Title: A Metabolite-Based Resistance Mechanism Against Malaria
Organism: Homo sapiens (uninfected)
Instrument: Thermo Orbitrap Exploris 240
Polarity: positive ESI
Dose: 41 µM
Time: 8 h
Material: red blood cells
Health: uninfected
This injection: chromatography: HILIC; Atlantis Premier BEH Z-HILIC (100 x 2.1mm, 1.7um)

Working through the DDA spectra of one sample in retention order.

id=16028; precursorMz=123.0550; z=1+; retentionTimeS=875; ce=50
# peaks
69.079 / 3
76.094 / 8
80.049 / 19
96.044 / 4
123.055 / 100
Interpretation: C6H7N2O+; most likely C6H6N2O as [M+H]+. No structure assigned. (p = 0.98).
Ranked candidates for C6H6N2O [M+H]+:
Nicotinamide, NC(=O)c1cccnc1 (30%)
Isonicotinamide, NC(=O)c1ccncc1 (30%)
not listed (40%)
Assigned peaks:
123.055 = C6H7N2O+ precursor
96.044 = C5H6NO+ (loss of HCN)
80.049 = C5H6N+ (loss of HNCO)

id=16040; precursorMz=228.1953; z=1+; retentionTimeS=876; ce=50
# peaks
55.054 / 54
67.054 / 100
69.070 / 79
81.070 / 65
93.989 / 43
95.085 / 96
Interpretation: Ion formula C13H26NO2+; adduct and structure open. (p = 0.99).
Assigned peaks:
95.085 = C7H11+
81.070 = C6H9+
69.070 = C5H9+
67.054 = C5H7+
55.054 = C4H7+

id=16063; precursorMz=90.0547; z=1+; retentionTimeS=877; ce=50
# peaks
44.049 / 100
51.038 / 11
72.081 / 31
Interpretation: Ion formula C3H8NO2+; adduct and structure open. (p = 0.95).
Ranked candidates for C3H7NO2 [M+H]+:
Alanine, CC(N)C(=O)O (14%)
not listed (86%)
Assigned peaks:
44.049 = C2H6N+ (loss of CH2O2)

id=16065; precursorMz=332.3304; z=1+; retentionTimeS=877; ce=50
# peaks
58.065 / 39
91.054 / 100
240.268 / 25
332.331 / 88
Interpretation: Benzyl-dimethyl-tetradecylammonium, CCCCCCCCCCCCCC[N+](C)(C)Cc1ccccc1 or a close isomer (C23H42N, [M]+). (p = 0.97).
Ranked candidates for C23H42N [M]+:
Benzyl-dimethyl-tetradecylammonium, CCCCCCCCCCCCCC[N+](C)(C)Cc1ccccc1 (97%)
not listed (3%)
Assigned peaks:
332.331 = C23H42N+ precursor
240.268 = C16H34N+ (loss of C7H8)
91.054 = C7H7+
58.065 = C3H8N+

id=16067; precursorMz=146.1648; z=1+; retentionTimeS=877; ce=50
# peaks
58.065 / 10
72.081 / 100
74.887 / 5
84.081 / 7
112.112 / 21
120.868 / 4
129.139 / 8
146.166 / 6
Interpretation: spermidine, C7H19N3, [M+H]+, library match (level 2). SMILES NCCCCNCCCN.
Assigned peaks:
146.166 = C7H20N3+ precursor
129.139 = C7H17N2+ (loss of NH3)
72.081 = C4H10N+ (loss of C3H10N2)
58.065 = C3H8N+ (loss of C4H12N2)

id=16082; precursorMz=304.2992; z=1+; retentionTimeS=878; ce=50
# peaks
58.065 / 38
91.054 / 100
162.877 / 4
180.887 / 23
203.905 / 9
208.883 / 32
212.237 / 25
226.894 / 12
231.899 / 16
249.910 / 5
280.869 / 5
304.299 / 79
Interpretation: Benzododecinium, CCCCCCCCCCCC[N+](C)(C)Cc1ccccc1 or a close isomer (C21H38N, [M]+). (p = 0.96).
Ranked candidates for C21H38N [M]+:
Benzododecinium, CCCCCCCCCCCC[N+](C)(C)Cc1ccccc1 (48%)
not listed (52%)
Assigned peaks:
304.299 = C21H38N+ precursor
212.237 = C14H30N+ (loss of C7H8)
91.054 = C7H7+
58.065 = C3H8N+

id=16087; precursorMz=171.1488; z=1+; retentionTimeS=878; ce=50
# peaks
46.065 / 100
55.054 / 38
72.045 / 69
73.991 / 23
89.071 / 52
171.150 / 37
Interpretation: C9H19N2O+; most likely C9H18N2O as [M+H]+. No structure assigned. (p = 0.99).
Ranked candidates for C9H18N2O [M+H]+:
3-Cyclohexyl-1,1-dimethylurea, CN(C)C(=O)NC1CCCCC1 (31%)
not listed (69%)
Assigned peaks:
171.150 = C9H19N2O+ precursor
89.071 = C3H9N2O+ (loss of C6H10)
72.045 = C3H6NO+ (loss of C6H13N)
55.054 = C4H7+
46.065 = C2H8N+

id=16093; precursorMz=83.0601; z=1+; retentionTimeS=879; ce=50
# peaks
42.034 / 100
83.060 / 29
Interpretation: Ion formula C4H7N2+; adduct and structure open. (p = 0.95).
Assigned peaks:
83.060 = C4H7N2+ precursor
42.034 = C2H4N+ (loss of C2H3N)

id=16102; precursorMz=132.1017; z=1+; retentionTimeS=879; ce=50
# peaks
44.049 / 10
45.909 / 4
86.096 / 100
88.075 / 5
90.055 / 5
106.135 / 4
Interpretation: C6H14NO2+; most likely C6H13NO2 as [M+H]+. No structure assigned. (p = 0.96).
Ranked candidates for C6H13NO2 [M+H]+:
Leucine, CC(C)CC(N)C(=O)O (15%)
Norleucine, CCCCC(N)C(=O)O (3%)
not listed (82%)
Assigned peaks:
90.055 = C3H8NO2+ (loss of C3H6)
88.075 = C4H10NO+ (loss of C2H4O)
86.096 = C5H12N+ (loss of CH2O2)
44.049 = C2H6N+ (loss of C4H8O2)

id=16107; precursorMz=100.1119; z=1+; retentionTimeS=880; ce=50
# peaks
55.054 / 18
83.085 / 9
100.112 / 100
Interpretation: Ion formula C6H14N+; adduct and structure open. (p = 1.00).
Assigned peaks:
100.112 = C6H14N+ precursor
83.085 = C6H11+ (loss of NH3)
55.054 = C4H7+ (loss of C2H7N)

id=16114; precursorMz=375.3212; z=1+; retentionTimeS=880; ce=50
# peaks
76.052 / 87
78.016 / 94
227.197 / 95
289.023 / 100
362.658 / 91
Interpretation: Unknown.

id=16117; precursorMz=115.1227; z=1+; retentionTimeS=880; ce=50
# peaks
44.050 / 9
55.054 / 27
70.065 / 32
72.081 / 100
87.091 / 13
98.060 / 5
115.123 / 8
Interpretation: C6H15N2+; most likely C6H14N2 as [M+H]+. No structure assigned. (p = 0.74).
Ranked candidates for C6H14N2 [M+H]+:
2,4,5-trimethylimidazolidine, CC1NC(C)C(C)N1 (5%)
2-methyl-1,3-diazepane, CC1NCCCCN1 (4%)
N'-ethenylbutane-1,4-diamine, C=CNCCCCN (4%)
2-(aziridin-1-yl)-2-methylpropan-1-amine, CC(C)(CN)N1CC1 (3%)
not listed (84%)
Assigned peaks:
115.123 = C6H15N2+ precursor
87.091 = C4H11N2+ (loss of C2H4)
72.081 = C4H10N+ (loss of C2H5N)
70.065 = C4H8N+ (loss of C2H7N)
55.054 = C4H7+ (loss of C2H8N2)
44.050 = C2H6N+ (loss of C4H9N)

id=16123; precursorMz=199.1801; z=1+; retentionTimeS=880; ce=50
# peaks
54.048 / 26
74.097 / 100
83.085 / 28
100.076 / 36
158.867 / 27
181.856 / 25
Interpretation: C11H23N2O+; most likely C11H22N2O as [M+H]+. No structure assigned. (p = 0.91).
Ranked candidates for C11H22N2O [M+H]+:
3-cyclohexyl-1,1-diethylurea, CCN(CC)C(=O)NC1CCCCC1 (20%)
not listed (80%)
Assigned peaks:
100.076 = C5H10NO+ (loss of C6H13N)
83.085 = C6H11+
74.097 = C4H12N+

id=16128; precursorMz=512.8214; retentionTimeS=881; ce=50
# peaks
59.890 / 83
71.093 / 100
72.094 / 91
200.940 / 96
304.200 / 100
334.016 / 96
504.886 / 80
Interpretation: No confident match or formula.

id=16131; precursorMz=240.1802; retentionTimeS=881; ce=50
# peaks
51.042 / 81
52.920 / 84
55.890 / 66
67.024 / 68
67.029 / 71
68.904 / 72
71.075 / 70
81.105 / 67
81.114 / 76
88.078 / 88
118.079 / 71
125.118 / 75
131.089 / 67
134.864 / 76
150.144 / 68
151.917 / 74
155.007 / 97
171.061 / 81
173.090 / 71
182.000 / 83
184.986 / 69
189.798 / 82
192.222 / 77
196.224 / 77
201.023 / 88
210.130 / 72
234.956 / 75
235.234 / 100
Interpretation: Unknown.

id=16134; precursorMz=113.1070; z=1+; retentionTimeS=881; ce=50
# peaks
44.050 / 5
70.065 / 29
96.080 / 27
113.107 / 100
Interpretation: Ion formula C6H13N2+; adduct and structure open. (p = 1.00).
Ranked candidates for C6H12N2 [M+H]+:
2,4,5-trimethyl-2,3-dihydro-1H-imidazole, CC1=C(C)NC(C)N1 (6%)
5,6-dimethyl-1,2,3,6-tetrahydropyrazine, CC1=NCCNC1C (6%)
1,2,3,6,7,8-hexahydro-1,4-diazocine, C1=NCCNCCC1 (6%)
1-[(2R)-pyrrolidin-2-yl]ethanimine, CC(=N)C1CCCN1 (3%)
not listed (79%)
Assigned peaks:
113.107 = C6H13N2+ precursor
96.080 = C6H10N+ (loss of NH3)
70.065 = C4H8N+ (loss of C2H5N)
44.050 = C2H6N+ (loss of C4H7N)

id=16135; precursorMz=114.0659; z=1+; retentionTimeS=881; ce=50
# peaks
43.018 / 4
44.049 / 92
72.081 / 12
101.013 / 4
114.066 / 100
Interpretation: Ion formula C4H8N3O+; adduct and structure open. (p = 0.95).
Ranked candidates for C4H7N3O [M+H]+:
Creatinine, CN1CC(=O)NC1=N (34%)
not listed (66%)
Assigned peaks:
114.066 = C4H8N3O+ precursor
44.049 = C2H6N+ (loss of C2H2N2O)
43.018 = C2H3O+ (loss of C2H5N3)

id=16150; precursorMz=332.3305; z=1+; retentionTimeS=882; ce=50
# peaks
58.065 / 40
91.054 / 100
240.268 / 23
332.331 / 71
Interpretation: Ion formula C23H42N+; adduct and structure open. (p = 1.00).
Assigned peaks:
332.331 = C23H42N+ precursor
240.268 = C16H34N+ (loss of C7H8)
91.054 = C7H7+
58.065 = C3H8N+
